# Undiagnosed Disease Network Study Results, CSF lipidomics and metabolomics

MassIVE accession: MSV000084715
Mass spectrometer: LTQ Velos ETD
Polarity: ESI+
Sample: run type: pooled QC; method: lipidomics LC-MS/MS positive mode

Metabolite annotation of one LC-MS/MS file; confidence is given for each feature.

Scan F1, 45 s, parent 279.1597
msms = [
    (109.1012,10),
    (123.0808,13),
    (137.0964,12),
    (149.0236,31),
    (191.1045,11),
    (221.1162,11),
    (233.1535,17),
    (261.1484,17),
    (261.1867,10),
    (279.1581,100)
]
Ion formula C16H23O4+; adduct and structure open.
Annotated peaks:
  109.1012 C8H13+
  123.0808 C8H11O+
  137.0964 C9H13O+
  149.0236 C8H5O3+
  233.1535 C15H21O2+ (CH2O2 lost)
  261.1484 C16H21O3+ (H2O lost)
  279.1581 precursor

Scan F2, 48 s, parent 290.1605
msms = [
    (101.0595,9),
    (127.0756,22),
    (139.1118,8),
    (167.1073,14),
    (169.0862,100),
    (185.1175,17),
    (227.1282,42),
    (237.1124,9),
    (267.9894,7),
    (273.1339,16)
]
Ion formula C13H24NO6+; adduct and structure open.
Annotated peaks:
  101.0595 C5H9O2+
  127.0756 C7H11O2+
  139.1118 C9H15O+
  167.1073 C10H15O2+
  169.0862 C9H13O3+
  185.1175 C10H17O3+
  227.1282 C12H19O4+ (CH5NO2 lost)
  237.1124 C13H17O4+ (2 H2O + NH3 lost)
  273.1339 C13H21O6+ (NH3 lost)

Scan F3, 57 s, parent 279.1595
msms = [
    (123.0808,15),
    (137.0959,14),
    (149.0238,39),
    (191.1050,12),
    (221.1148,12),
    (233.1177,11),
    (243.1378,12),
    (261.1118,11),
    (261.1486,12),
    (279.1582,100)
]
Likely formula C16H22O4 ([M+H]+, ion C16H23O4+).
Annotated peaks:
  123.0808 C8H11O+
  137.0959 C9H13O+
  149.0238 C8H5O3+
  233.1177 C14H17O3+ (C2H6O lost)
  243.1378 C16H19O2+ (2 H2O lost)
  261.1486 C16H21O3+ (H2O lost)
  279.1582 precursor
Chance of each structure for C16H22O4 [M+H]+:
  Dibutyl phthalate, CCCCOC(=O)c1ccccc1C(=O)OCCCC (15%)
  something else (85%)

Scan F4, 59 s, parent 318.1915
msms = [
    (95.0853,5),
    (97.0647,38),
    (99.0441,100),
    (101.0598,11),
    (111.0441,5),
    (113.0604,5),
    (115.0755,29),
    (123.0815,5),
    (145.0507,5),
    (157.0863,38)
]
Likely formula C15H24O6 ([M+NH4]+, ion C15H28NO6+).
Annotated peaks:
  95.0853 C7H11+
  97.0647 C6H9O+
  99.0441 C5H7O2+
  101.0598 C5H9O2+
  111.0441 C6H7O2+
  113.0604 C6H9O2+
  115.0755 C6H11O2+
  123.0815 C8H11O+
  145.0507 C6H9O4+
  157.0863 C8H13O3+

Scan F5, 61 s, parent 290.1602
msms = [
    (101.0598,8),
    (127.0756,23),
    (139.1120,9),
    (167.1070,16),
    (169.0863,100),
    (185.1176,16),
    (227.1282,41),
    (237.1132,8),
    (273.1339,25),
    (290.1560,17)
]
Ion formula C13H24NO6+; adduct and structure open.
Annotated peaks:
  101.0598 C5H9O2+
  127.0756 C7H11O2+
  139.1120 C9H15O+
  167.1070 C10H15O2+
  169.0863 C9H13O3+
  185.1176 C10H17O3+
  227.1282 C12H19O4+ (CH5NO2 lost)
  237.1132 C13H17O4+ (2 H2O + NH3 lost)
  273.1339 C13H21O6+ (NH3 lost)
